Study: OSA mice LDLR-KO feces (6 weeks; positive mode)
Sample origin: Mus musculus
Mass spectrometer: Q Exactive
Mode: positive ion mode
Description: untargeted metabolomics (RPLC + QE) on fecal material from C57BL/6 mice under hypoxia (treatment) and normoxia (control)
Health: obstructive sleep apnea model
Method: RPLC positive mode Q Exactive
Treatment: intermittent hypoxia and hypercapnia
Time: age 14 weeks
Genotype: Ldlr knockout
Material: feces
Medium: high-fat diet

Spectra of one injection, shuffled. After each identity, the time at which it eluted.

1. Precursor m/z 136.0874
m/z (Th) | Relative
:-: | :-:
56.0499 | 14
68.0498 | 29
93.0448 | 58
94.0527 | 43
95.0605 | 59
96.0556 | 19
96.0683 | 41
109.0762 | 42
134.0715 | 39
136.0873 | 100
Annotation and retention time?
The ion is C7H10N3+. Confidence 1.00. tR 6.5 min.
Assigned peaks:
- 56.0499 C3H6N+ (loss of C4H4N2)
- 68.0498 C4H6N+ (loss of C3H4N2)
- 93.0448 C5H5N2+ (loss of C2H5N)
- 94.0527 C5H6N2+•
- 95.0605 C5H7N2+ (loss of C2H3N)
- 96.0556 C4H6N3+ (loss of C3H4)
- 109.0762 C6H9N2+ (loss of HCN)
- 136.0873 precursor

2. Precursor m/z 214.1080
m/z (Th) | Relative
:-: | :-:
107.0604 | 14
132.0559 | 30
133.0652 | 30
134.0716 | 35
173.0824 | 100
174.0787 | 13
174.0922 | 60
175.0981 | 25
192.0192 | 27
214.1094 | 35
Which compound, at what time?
The ion is C11H12N5+. Confidence 0.96. tR 6.4 min.
Assigned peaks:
- 107.0604 C6H7N2+ (loss of C5H5N3)
- 132.0559 C7H6N3+ (loss of C4H6N2)
- 134.0716 C7H8N3+ (loss of C4H4N2)
- 173.0824 C9H9N4+ (loss of C2H3N)
- 214.1094 precursor

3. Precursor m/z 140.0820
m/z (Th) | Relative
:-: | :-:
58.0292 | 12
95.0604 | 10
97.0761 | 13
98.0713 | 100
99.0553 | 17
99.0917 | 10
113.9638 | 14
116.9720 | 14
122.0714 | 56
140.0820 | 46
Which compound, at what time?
Ion C6H10N3O+, likely [M+H]+ of C6H9N3O; structure open. Confidence 0.84. tR 6.1 min.
Assigned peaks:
- 58.0292 C2H4NO+ (loss of C4H6N2)
- 95.0604 C5H7N2+ (loss of CH3NO)
- 97.0761 C5H9N2+ (loss of HNCO)
- 98.0713 C4H8N3+ (loss of C2H2O)
- 99.0553 C4H7N2O+ (loss of C2H3N)
- 122.0714 C6H8N3+ (loss of H2O)
- 140.0820 precursor

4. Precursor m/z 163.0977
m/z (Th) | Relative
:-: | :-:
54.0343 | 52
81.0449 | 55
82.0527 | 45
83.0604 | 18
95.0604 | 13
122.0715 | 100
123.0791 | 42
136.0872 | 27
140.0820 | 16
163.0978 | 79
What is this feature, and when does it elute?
The ion is C8H11N4+. Confidence 1.00. tR 6.3 min.
Assigned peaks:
- 54.0343 C3H4N+ (loss of C5H7N3)
- 81.0449 C4H5N2+ (loss of C4H6N2)
- 83.0604 C4H7N2+ (loss of C4H4N2)
- 95.0604 C5H7N2+ (loss of C3H4N2)
- 122.0715 C6H8N3+ (loss of C2H3N)
- 123.0791 C6H9N3+•
- 136.0872 C7H10N3+ (loss of HCN)
- 163.0978 precursor

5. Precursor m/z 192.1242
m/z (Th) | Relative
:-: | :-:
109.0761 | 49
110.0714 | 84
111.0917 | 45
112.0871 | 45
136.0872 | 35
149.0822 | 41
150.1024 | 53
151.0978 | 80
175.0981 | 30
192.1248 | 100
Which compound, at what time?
The ion is C9H14N5+. Confidence 0.96. tR 5.7 min.
Assigned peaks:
- 109.0761 C6H9N2+ (loss of C3H5N3)
- 110.0714 C5H8N3+ (loss of C4H6N2)
- 111.0917 C6H11N2+ (loss of C3H3N3)
- 112.0871 C5H10N3+ (loss of C4H4N2)
- 136.0872 C7H10N3+ (loss of C2H4N2)
- 149.0822 C7H9N4+ (loss of C2H5N)
- 150.1024 C8H12N3+ (loss of CH2N2)
- 151.0978 C7H11N4+ (loss of C2H3N)
- 175.0981 C9H11N4+ (loss of NH3)
- 192.1248 precursor

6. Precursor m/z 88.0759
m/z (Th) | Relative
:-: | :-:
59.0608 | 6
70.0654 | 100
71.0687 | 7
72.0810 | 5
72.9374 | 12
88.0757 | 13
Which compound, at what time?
Ion C4H10NO+, likely [M+H]+ of C4H9NO; structure open. Confidence 0.99. tR 5.7 min.
Assigned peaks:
- 70.0654 C4H8N+ (loss of H2O)
- 88.0757 precursor
Candidates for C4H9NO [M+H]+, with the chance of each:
- 4-Aminobutanal, NCCCC=O, p=12%
- something else, p=88%

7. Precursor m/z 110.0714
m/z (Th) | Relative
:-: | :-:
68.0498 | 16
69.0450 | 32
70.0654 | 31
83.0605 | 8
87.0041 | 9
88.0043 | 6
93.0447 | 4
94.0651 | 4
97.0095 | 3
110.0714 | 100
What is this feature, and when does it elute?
The ion is C5H8N3+. Confidence 1.00. tR 6.7 min.
Assigned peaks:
- 68.0498 C4H6N+ (loss of CH2N2)
- 69.0450 C3H5N2+ (loss of C2H3N)
- 70.0654 C4H8N+ (loss of CN2)
- 83.0605 C4H7N2+ (loss of HCN)
- 93.0447 C5H5N2+ (loss of NH3)
- 110.0714 precursor

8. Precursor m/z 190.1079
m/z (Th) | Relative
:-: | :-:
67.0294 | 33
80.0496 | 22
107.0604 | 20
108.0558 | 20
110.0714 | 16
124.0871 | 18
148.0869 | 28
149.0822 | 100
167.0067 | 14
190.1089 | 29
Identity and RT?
The ion is C9H12N5+. Confidence 0.99. tR 6.0 min.
Assigned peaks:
- 67.0294 C3H3N2+ (loss of C6H9N3)
- 80.0496 C5H6N+ (loss of C4H6N4)
- 107.0604 C6H7N2+ (loss of C3H5N3)
- 108.0558 C5H6N3+ (loss of C4H6N2)
- 110.0714 C5H8N3+ (loss of C4H4N2)
- 124.0871 C6H10N3+ (loss of C3H2N2)
- 148.0869 C8H10N3+ (loss of CH2N2)
- 149.0822 C7H9N4+ (loss of C2H3N)
- 190.1089 precursor

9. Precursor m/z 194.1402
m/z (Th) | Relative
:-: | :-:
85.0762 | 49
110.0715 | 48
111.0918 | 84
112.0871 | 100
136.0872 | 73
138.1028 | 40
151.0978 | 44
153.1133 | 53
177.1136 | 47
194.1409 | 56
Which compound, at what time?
The ion is C9H16N5+. Confidence 0.99. tR 6.3 min.
Assigned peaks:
- 85.0762 C4H9N2+ (loss of C5H7N3)
- 110.0715 C5H8N3+ (loss of C4H8N2)
- 111.0918 C6H11N2+ (loss of C3H5N3)
- 112.0871 C5H10N3+ (loss of C4H6N2)
- 136.0872 C7H10N3+ (loss of C2H6N2)
- 138.1028 C7H12N3+ (loss of C2H4N2)
- 151.0978 C7H11N4+ (loss of C2H5N)
- 153.1133 C7H13N4+ (loss of C2H3N)
- 194.1409 precursor

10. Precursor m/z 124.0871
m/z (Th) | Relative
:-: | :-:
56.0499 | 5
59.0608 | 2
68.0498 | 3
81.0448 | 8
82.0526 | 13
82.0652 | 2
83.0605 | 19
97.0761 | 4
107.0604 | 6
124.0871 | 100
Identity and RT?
The ion is C6H10N3+. Confidence 1.00. tR 5.6 min.
Assigned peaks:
- 56.0499 C3H6N+ (loss of C3H4N2)
- 59.0608 C2H7N2+ (loss of C4H3N)
- 68.0498 C4H6N+ (loss of C2H4N2)
- 81.0448 C4H5N2+ (loss of C2H5N)
- 82.0652 C5H8N+ (loss of CH2N2)
- 83.0605 C4H7N2+ (loss of C2H3N)
- 97.0761 C5H9N2+ (loss of HCN)
- 107.0604 C6H7N2+ (loss of NH3)
- 124.0871 precursor

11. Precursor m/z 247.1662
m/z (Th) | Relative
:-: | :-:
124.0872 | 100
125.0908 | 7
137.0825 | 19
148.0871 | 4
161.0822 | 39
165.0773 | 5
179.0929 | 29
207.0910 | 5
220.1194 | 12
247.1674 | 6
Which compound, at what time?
The ion is C12H19N6+. Confidence 0.97. tR 6.2 min.
Assigned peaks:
- 124.0872 C6H10N3+ (loss of C6H9N3)
- 137.0825 C6H9N4+ (loss of C6H10N2)
- 148.0871 C8H10N3+ (loss of C4H9N3)
- 161.0822 C8H9N4+ (loss of C4H10N2)
- 247.1674 precursor

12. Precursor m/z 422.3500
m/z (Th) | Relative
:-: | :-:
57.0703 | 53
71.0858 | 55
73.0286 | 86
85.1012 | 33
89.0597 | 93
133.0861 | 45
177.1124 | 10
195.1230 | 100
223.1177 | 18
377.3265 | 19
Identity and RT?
Ion C22H48NO6+, likely [M+NH4]+ of C22H44O6; structure open. Class: Carboxylic acids and derivatives. Confidence 0.93. tR 5.7 min.
Assigned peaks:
- 57.0703 C4H9+
- 71.0858 C5H11+
- 73.0286 C3H5O2+
- 85.1012 C6H13+
- 195.1230 C8H19O5+
- 223.1177 C9H19O6+ (loss of C13H29N)
- 377.3265 C21H45O5+ (loss of CH3NO)
Candidates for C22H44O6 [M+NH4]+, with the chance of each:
- CCCCCCCCCCCCCOCCOCCOCCOCCOC=O (in silico), p=20%
- something else, p=80%

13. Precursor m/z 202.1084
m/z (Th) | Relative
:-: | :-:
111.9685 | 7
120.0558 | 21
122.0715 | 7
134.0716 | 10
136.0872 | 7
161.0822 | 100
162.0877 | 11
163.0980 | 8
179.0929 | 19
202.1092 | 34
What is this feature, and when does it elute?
The ion is C10H12N5+. Confidence 0.99. tR 5.7 min.
Assigned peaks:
- 120.0558 C6H6N3+ (loss of C4H6N2)
- 122.0715 C6H8N3+ (loss of C4H4N2)
- 134.0716 C7H8N3+ (loss of C3H4N2)
- 136.0872 C7H10N3+ (loss of C3H2N2)
- 161.0822 C8H9N4+ (loss of C2H3N)
- 163.0980 C8H11N4+ (loss of C2HN)
- 202.1092 precursor

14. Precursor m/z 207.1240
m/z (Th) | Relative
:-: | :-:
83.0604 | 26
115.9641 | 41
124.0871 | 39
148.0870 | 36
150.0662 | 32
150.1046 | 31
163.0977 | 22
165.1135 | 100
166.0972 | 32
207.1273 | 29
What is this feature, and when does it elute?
The ion is C10H15N4O+. This ion alone may not settle the call. Confidence 0.95. tR 5.7 min.
Assigned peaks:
- 83.0604 C4H7N2+ (loss of C6H8N2O)
- 124.0871 C6H10N3+ (loss of C4H5NO)
- 148.0870 C8H10N3+ (loss of C2H5NO)
- 150.0662 C7H8N3O+ (loss of C3H7N)
- 163.0977 C8H11N4+ (loss of C2H4O)
- 165.1135 C8H13N4+ (loss of C2H2O)
- 166.0972 C8H12N3O+ (loss of C2H3N)

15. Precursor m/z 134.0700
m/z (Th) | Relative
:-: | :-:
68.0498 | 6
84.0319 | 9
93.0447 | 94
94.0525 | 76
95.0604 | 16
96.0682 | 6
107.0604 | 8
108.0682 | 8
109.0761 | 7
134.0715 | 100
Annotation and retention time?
The ion is C7H8N3+. Confidence 1.00. tR 5.7 min.
Assigned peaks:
- 68.0498 C4H6N+ (loss of C3H2N2)
- 93.0447 C5H5N2+ (loss of C2H3N)
- 94.0525 C5H6N2+•
- 95.0604 C5H7N2+ (loss of C2HN)
- 107.0604 C6H7N2+ (loss of HCN)
- 134.0715 precursor

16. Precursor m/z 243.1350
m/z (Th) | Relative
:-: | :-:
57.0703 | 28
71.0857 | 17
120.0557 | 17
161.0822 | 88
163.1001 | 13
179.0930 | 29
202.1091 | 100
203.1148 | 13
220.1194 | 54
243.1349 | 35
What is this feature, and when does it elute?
The ion is C12H15N6+. This ion alone may not settle the call. Confidence 0.97. tR 5.9 min.
Assigned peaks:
- 57.0703 C4H9+ (loss of C8H6N6)
- 71.0857 C5H11+ (loss of C7H4N6)
- 120.0557 C6H6N3+ (loss of C6H9N3)
- 161.0822 C8H9N4+ (loss of C4H6N2)
- 202.1091 C10H12N5+ (loss of C2H3N)
- 243.1349 precursor

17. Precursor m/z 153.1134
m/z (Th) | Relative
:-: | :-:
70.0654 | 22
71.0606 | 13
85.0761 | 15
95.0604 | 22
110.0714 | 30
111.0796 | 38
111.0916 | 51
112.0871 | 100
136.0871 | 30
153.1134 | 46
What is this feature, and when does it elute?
The ion is C7H13N4+. Confidence 1.00. tR 6.3 min.
Assigned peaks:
- 70.0654 C4H8N+ (loss of C3H5N3)
- 71.0606 C3H7N2+ (loss of C4H6N2)
- 85.0761 C4H9N2+ (loss of C3H4N2)
- 95.0604 C5H7N2+ (loss of C2H6N2)
- 110.0714 C5H8N3+ (loss of C2H5N)
- 111.0916 C6H11N2+ (loss of CH2N2)
- 112.0871 C5H10N3+ (loss of C2H3N)
- 136.0871 C7H10N3+ (loss of NH3)
- 153.1134 precursor

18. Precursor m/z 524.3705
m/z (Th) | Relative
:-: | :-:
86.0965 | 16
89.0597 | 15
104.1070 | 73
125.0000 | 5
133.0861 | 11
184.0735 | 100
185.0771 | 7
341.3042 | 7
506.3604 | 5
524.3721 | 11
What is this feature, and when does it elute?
lysophosphatidylcholine; LPC 18:0; C26H54NO7P; [M+H]+. tR 5.6 min.
Assigned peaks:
- 86.0965 C5H12N+
- 104.1070 C5H14NO+
- 125.0000 C2H6O4P+
- 184.0735 C5H15NO4P+
- 341.3042 C21H41O3+ (loss of C5H14NO4P)
- 506.3604 C26H53NO6P+ (loss of H2O)
- 524.3721 precursor

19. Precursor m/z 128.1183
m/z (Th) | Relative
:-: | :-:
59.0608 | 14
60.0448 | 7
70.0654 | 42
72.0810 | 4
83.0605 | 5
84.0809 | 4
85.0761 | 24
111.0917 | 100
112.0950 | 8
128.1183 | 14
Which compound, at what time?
The ion is C6H14N3+. Confidence 1.00. tR 6.0 min.
Assigned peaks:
- 59.0608 C2H7N2+ (loss of C4H7N)
- 70.0654 C4H8N+ (loss of C2H6N2)
- 83.0605 C4H7N2+ (loss of C2H7N)
- 84.0809 C5H10N+ (loss of CH4N2)
- 85.0761 C4H9N2+ (loss of C2H5N)
- 111.0917 C6H11N2+ (loss of NH3)
- 128.1183 precursor
Candidates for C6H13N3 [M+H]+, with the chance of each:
- 2-(2-methyl-4,5-dihydroimidazol-1-yl)ethanamine, CC1=NCCN1CCN, p=10%
- something else, p=90%

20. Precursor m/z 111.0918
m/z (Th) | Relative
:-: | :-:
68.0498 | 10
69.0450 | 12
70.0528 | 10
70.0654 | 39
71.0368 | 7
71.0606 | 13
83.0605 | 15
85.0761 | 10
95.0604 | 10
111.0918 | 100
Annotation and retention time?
The ion is C6H11N2+. Confidence 1.00. tR 6.2 min.
Assigned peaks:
- 68.0498 C4H6N+ (loss of C2H5N)
- 69.0450 C3H5N2+ (loss of C3H6)
- 70.0654 C4H8N+ (loss of C2H3N)
- 71.0606 C3H7N2+ (loss of C3H4)
- 83.0605 C4H7N2+ (loss of C2H4)
- 85.0761 C4H9N2+ (loss of C2H2)
- 95.0604 C5H7N2+ (loss of CH4)
- 111.0918 precursor

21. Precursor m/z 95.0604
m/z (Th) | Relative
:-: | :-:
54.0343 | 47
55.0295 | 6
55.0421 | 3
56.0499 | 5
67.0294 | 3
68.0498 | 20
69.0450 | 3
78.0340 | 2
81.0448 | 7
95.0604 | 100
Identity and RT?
The ion is C5H7N2+. Confidence 0.92. tR 5.9 min.
Assigned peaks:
- 54.0343 C3H4N+ (loss of C2H3N)
- 55.0295 C2H3N2+ (loss of C3H4)
- 56.0499 C3H6N+ (loss of C2HN)
- 67.0294 C3H3N2+ (loss of C2H4)
- 68.0498 C4H6N+ (loss of HCN)
- 69.0450 C3H5N2+ (loss of C2H2)
- 78.0340 C5H4N+ (loss of NH3)
- 81.0448 C4H5N2+ (loss of CH2)
- 95.0604 precursor

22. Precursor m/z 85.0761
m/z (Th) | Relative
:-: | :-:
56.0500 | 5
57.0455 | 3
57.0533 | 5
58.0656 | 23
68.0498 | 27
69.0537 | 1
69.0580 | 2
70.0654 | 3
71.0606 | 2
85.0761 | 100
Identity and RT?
The ion is C4H9N2+. Confidence 0.92. tR 6.4 min.
Assigned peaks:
- 56.0500 C3H6N+ (loss of CH3N)
- 57.0455 C2H5N2+ (loss of C2H4)
- 58.0656 C3H8N+ (loss of HCN)
- 68.0498 C4H6N+ (loss of NH3)
- 71.0606 C3H7N2+ (loss of CH2)
- 85.0761 precursor

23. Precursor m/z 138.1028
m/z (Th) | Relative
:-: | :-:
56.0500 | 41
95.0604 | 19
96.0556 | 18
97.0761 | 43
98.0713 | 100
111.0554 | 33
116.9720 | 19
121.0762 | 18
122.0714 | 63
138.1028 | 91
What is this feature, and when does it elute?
The ion is C7H12N3+. Confidence 0.96. tR 6.2 min.
Assigned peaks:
- 56.0500 C3H6N+ (loss of C4H6N2)
- 95.0604 C5H7N2+ (loss of C2H5N)
- 96.0556 C4H6N3+ (loss of C3H6)
- 97.0761 C5H9N2+ (loss of C2H3N)
- 98.0713 C4H8N3+ (loss of C3H4)
- 121.0762 C7H9N2+ (loss of NH3)
- 122.0714 C6H8N3+ (loss of CH4)
- 138.1028 precursor

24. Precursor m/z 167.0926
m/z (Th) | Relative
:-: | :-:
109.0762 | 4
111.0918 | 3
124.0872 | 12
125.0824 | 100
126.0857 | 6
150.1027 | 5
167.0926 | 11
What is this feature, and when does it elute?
Ion C7H11N4O+, likely [M+H]+ of C7H10N4O; structure open. Class: Organonitrogen compounds. Confidence 0.95. tR 6.4 min.
Assigned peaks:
- 109.0762 C6H9N2+ (loss of CH2N2O)
- 124.0872 C6H10N3+ (loss of HNCO)
- 125.0824 C5H9N4+ (loss of C2H2O)
- 167.0926 precursor
Candidates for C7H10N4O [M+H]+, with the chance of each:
- CC(=O)Nc1nc(C)nc(C)n1 (in silico), p=6%
- CC(=O)Nc1nnc(C)c(C)n1 (in silico), p=5%
- N-[6-(methylamino)pyrimidin-4-yl]acetamide, CNc1cc(NC(C)=O)ncn1, p=4%
- something else, p=85%

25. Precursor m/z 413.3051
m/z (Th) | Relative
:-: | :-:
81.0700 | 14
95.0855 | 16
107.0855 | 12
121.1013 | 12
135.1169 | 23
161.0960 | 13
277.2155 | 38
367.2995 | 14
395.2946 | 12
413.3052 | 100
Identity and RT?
Ion C27H41O3+, likely [M+H]+ of C27H40O3; structure open. Class: Steroids and steroid derivatives. Confidence 0.95. tR 5.6 min.
Assigned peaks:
- 81.0700 C6H9+
- 95.0855 C7H11+
- 107.0855 C8H11+
- 121.1013 C9H13+
- 135.1169 C10H15+
- 161.0960 C11H13O+
- 277.2155 C18H29O2+ (loss of C9H12O)
- 367.2995 C26H39O+ (loss of CH2O2)
- 395.2946 C27H39O2+ (loss of H2O)
- 413.3052 precursor
Candidates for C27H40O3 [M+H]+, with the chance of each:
- CC(CCCC(C)C1CCC2C3C=CC4=CC(=O)CCC4(C)C3CCC12C)C(=O)O (in silico), p=15%
- COC(=O)CCCCC(C)C1CCC2C3C=CC4=CC(=O)CCC4(C)C3CCC12C, p=4%
- something else, p=81%

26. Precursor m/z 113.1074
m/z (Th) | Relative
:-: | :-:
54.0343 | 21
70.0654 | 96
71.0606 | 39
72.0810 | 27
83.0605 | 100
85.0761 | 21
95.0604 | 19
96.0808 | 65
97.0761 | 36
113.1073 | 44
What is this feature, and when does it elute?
The ion is C6H13N2+. Confidence 1.00. tR 6.4 min.
Assigned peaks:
- 54.0343 C3H4N+ (loss of C3H9N)
- 70.0654 C4H8N+ (loss of C2H5N)
- 71.0606 C3H7N2+ (loss of C3H6)
- 72.0810 C4H10N+ (loss of C2H3N)
- 83.0605 C4H7N2+ (loss of C2H6)
- 85.0761 C4H9N2+ (loss of C2H4)
- 96.0808 C6H10N+ (loss of NH3)
- 97.0761 C5H9N2+ (loss of CH4)
- 113.1073 precursor
